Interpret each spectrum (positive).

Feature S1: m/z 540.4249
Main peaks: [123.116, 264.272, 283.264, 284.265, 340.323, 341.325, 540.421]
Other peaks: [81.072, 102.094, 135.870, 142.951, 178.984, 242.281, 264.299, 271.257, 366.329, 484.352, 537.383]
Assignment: Ion formula C31H58NO6+; adduct and structure open. Confidence 0.91. RT = 7.8 min.
Annotated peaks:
- 123.116 C9H15+
- 283.264 C18H35O2+
- 340.323 C21H42NO2+
- 540.421 C31H58NO6+ (precursor)

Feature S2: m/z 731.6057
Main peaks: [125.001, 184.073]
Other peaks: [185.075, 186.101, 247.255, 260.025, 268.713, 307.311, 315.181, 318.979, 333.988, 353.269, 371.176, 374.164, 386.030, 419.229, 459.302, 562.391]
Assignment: [M+H]+ of SM 36:1;O2, C41H83N2O6P (rule-based lipid annotation). RT = 8.0 min.
Annotated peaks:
- 125.001 C2H6O4P+
- 184.073 C5H15NO4P+
- 307.311 C20H39N2+

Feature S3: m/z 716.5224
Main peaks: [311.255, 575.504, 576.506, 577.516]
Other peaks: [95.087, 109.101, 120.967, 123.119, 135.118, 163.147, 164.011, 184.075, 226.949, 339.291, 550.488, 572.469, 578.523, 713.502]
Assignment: Ion formula C39H75NO8P+; adduct and structure open. Likely class: Glycerophospholipids. Confidence 0.99. RT = 13.2 min.
Annotated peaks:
- 109.101 C8H13+
- 135.118 C10H15+
- 164.011 C4H7NO4P+
- 184.075 C12H10NO+
- 339.291 C21H39O3+
- 572.469 C36H62NO4+
- 575.504 C37H67O4+

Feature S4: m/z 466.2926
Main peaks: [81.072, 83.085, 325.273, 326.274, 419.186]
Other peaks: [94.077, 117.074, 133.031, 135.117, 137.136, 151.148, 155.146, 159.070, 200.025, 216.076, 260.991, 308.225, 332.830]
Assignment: [M+H]+ of LPE 17:1, C22H44NO7P (rule-based lipid annotation). Double-bond position and branching are not determined. RT = 6.5 min.
Annotated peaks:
- 83.085 C6H11+
- 135.117 C10H15+
- 151.148 C11H19+
- 325.273 C20H37O3+

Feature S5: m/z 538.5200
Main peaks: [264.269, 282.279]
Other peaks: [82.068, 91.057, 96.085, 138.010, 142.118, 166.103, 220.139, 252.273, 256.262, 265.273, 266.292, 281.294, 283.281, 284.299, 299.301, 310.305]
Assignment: Level 3: Cer 18:1;O2/16:0 | C34H67NO3 | [M+H]+. Double-bond positions are not determined. RT = 9.9 min.
Annotated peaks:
- 256.262 C16H34NO+
- 264.269 C18H34N+
- 282.279 C18H36NO+

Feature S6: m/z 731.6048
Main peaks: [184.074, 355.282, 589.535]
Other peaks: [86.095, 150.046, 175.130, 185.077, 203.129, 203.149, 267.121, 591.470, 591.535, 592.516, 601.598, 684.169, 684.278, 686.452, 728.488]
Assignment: Lipid: SM 36:1;O2 (C41H83N2O6P, [M+H]+). RT = 9.5 min.
Annotated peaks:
- 184.074 C5H15NO4P+
- 589.535 C35H74O4P+
- 591.470 C33H68O6P+

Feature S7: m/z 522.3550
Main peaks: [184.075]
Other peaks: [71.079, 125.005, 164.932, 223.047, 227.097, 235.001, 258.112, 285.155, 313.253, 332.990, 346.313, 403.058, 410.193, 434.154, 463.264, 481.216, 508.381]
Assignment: Ion formula C26H53NO7P+; adduct and structure open. Confidence 0.94. RT = 6.8 min.
Annotated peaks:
- 346.313 C23H40NO+

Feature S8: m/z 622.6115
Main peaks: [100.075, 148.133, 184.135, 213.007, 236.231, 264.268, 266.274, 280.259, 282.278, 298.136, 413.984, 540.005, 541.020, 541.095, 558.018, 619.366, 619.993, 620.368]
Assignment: Head-group and chain ions give ceramide: Cer 18:1;O2/22:0, C40H79NO3, [M+H]+. Double-bond positions are not determined. RT = 10.7 min.
Annotated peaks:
- 100.075 C5H10NO+
- 148.133 C7H18NO2+
- 264.268 C18H34N+
- 282.278 C18H36NO+

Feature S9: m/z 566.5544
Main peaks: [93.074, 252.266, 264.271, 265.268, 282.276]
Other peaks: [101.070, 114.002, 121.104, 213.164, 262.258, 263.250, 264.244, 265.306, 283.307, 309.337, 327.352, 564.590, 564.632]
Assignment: [M+H]+ of Cer 18:1;O2/18:0, C36H71NO3 (rule-based lipid annotation). Double-bond positions are not determined. RT = 12.8 min.
Annotated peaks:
- 213.164 C16H21+
- 264.271 C18H34N+

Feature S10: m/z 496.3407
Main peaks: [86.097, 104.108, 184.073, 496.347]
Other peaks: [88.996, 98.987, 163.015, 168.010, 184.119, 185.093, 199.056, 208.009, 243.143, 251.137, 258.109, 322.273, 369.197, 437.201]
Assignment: LPC 16:0, C24H50NO7P, [M+H]+; lysophosphatidylcholine by its class-specific fragments. Branching and the place of the chain on the backbone are not determined. RT = 6.7 min.
Annotated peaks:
- 86.097 C5H12N+
- 104.108 C5H14NO+
- 163.015 C5H8O4P+
- 184.073 C5H15NO4P+
- 185.093 C6H18O4P+
- 258.109 C8H21NO6P+

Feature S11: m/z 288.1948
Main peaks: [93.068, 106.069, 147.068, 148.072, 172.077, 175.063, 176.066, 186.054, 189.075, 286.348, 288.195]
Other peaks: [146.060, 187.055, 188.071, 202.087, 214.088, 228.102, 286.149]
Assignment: Ion formula C18H26NO2+; adduct and structure open. Likely class: Quinolines and derivatives. Confidence 0.94. RT = 9.4 min.
Annotated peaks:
- 146.060 C9H8NO+
- 172.077 C11H10NO+
- 188.071 C11H10NO2+
- 202.087 C12H12NO2+ (C6H14 lost)
- 288.195 C18H26NO2+ (precursor)

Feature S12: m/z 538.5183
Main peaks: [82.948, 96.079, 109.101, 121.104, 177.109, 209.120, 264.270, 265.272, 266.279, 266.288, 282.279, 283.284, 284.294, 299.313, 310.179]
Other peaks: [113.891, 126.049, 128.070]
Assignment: Cer 18:1;O2/16:0, C34H67NO3, [M+H]+; ceramide by its class-specific fragments. Double-bond positions are not determined. RT = 9.4 min.
Annotated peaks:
- 109.101 C8H13+
- 128.070 C6H10NO2+
- 264.270 C18H34N+
- 282.279 C18H36NO+
- 284.294 C18H38NO+

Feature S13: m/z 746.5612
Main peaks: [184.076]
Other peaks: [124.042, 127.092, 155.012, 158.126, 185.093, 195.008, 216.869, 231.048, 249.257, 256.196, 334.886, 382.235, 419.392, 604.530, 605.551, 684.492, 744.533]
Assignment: No confident match or formula. RT = 8.1 min

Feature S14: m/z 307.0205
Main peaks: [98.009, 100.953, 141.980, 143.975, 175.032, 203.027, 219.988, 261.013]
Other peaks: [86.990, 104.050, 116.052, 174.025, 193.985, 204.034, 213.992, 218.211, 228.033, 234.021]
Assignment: Ion C13H11N2O3S2+, likely [M+H]+ of C13H10N2O3S2; structure open. Confidence 0.86. RT = 5.2 min.
Annotated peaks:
- 86.990 C3H3OS+
- 100.953 C3HS2+
- 104.050 C7H6N+
- 143.975 C4H2NO3S+
- 175.032 C9H7N2S+
- 203.027 C10H7N2OS+
- 219.988 C10H6NOS2+ (C3H5NO2 lost)
- 234.021 C11H8NO3S+ (C2H3NS lost)
- 261.013 C12H9N2OS2+ (CH2O2 lost)
Candidates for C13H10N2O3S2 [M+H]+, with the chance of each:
- 38% O=C(O)C1CSC(c2csc(-c3ccccc3O)n2)=N1
- 5% O=C(O)C1CSC(C=Cc2nc3ccc(O)cc3s2)=N1
- 57% other

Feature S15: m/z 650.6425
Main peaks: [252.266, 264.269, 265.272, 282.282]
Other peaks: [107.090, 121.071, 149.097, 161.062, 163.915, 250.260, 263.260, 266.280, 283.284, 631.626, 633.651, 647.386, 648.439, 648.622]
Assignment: Lipid: Cer 18:1;O2/24:0 (C42H83NO3, [M+H]+). Double-bond positions are not determined. RT = 11.0 min.
Annotated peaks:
- 149.097 C10H13O+
- 264.269 C18H34N+

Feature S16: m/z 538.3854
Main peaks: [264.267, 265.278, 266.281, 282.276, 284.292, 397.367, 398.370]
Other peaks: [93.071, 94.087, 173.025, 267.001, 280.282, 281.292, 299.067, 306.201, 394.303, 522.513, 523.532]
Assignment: lysophosphatidylethanolamine; LPE 22:0; C27H56NO7P; [M+H]+. The spectrum gives chain length, not branching or attachment site. RT = 8.9 min.
Annotated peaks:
- 264.267 C18H34N+
- 397.367 C25H49O3+

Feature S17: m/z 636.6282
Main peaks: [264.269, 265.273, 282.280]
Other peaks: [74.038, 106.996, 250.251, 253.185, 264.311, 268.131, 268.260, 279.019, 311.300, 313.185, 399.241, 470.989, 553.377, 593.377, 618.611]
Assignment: Lipid: Cer 18:1;O2/23:0 (C41H81NO3, [M+H]+). RT = 10.9 min.
Annotated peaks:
- 250.251 C17H32N+
- 264.269 C18H34N+
- 282.280 C18H36NO+

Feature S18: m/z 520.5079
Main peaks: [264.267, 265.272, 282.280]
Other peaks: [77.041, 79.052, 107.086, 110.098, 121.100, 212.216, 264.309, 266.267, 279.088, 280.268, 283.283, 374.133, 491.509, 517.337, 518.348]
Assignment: Cer 18:1;O2/16:0, C34H67NO3, [M+H-H2O]+; ceramide by its class-specific fragments. Double-bond positions are not determined. RT = 12.6 min.
Annotated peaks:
- 107.086 C8H11+
- 121.100 C9H13+
- 264.267 C18H34N+
- 282.280 C18H36NO+

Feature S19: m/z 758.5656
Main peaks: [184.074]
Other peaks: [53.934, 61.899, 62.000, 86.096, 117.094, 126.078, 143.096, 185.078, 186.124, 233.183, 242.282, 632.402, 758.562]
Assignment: Fragments are those of a phosphatidylcholine. Mass fits PC 34:2, C42H80NO8P, as [M+H]+. Sum composition; the individual chains are not resolved. RT = 9.6 min.
Annotated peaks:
- 242.282 C16H36N+
- 758.562 C42H81NO8P+ (precursor)

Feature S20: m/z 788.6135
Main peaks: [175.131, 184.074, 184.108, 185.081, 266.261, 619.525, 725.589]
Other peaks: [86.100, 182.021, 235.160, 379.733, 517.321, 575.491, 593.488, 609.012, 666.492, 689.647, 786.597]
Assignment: PC 36:1, C44H86NO8P, [M+H]+; phosphatidylcholine by its class-specific fragments. Only the total of carbons and double bonds is known. RT = 10.6 min.
Annotated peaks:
- 182.021 C4H9NO5P+
- 184.074 C5H15NO4P+
- 185.081 C9H13O4+
- 593.488 C33H70O6P+
- 619.525 C39H71O5+

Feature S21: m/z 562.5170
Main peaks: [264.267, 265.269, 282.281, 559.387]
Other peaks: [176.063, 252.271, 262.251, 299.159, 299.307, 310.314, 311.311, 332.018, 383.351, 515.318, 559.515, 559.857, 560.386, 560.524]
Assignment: Fragments are those of a ceramide. Mass fits Cer 18:1;O2/18:2, C36H67NO3, as [M+H]+. Double-bond positions are not determined. RT = 11.6 min.
Annotated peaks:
- 262.251 C18H32N+
- 264.267 C18H34N+
- 282.281 C18H36NO+
- 383.351 C24H47O3+

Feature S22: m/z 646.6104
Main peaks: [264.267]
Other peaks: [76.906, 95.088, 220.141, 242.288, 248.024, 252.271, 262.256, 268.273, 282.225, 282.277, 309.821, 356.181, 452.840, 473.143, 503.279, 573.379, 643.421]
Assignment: Lipid: Cer 18:1;O2/24:2 (C42H79NO3, [M+H]+). RT = 11.2 min.
Annotated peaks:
- 264.267 C18H34N+
- 282.277 C18H36NO+

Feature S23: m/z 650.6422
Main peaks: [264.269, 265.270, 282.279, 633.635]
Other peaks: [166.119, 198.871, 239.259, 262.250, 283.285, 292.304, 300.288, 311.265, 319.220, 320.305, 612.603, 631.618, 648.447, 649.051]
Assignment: [M+H]+ of Cer 18:1;O2/24:0, C42H83NO3 (rule-based lipid annotation). Double-bond positions are not determined. RT = 10.2 min.
Annotated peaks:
- 264.269 C18H34N+
- 282.279 C18H36NO+
- 300.288 C18H38NO2+

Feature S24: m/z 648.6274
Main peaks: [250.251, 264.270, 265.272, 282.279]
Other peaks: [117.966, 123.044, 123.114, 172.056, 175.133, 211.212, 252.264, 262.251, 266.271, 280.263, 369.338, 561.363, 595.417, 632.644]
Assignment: Cer 18:1;O2/24:1, C42H81NO3, [M+H]+; ceramide by its class-specific fragments. Double-bond positions are not determined. RT = 10.5 min.
Annotated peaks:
- 123.044 C7H7O2+
- 175.133 C9H19O3+
- 262.251 C18H32N+
- 264.270 C18H34N+
- 280.263 C18H34NO+
- 282.279 C18H36NO+
- 369.338 C23H45O3+

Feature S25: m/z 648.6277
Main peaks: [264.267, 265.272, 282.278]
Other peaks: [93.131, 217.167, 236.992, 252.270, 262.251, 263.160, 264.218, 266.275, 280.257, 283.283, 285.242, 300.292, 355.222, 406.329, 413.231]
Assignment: Fragments are those of a ceramide. Mass fits Cer 18:1;O2/24:1, C42H81NO3, as [M+H]+. RT = 9.7 min.
Annotated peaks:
- 252.270 C17H34N+
- 262.251 C18H32N+
- 264.267 C18H34N+
- 282.278 C18H36NO+
- 285.242 C17H33O3+
- 300.292 C18H38NO2+

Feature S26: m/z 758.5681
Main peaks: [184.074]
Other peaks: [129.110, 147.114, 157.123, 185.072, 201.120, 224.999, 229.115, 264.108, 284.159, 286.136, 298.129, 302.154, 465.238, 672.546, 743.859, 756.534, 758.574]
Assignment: PC 34:2, C42H80NO8P, [M+H]+; phosphatidylcholine by its class-specific fragments. Sum composition; the individual chains are not resolved. RT = 7.4 min.
Annotated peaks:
- 157.123 C9H17O2+
- 302.154 C21H20NO+
- 758.574 C42H81NO8P+ (precursor)

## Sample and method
Source given for the study: Homo sapiens
Mass spectrometer: maXis
Preparation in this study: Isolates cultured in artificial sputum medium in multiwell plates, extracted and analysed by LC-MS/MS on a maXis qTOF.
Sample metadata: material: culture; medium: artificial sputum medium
Study: CF Strains ASM Media
Keywords: Cystic Fibrosis, isolates, pathogen
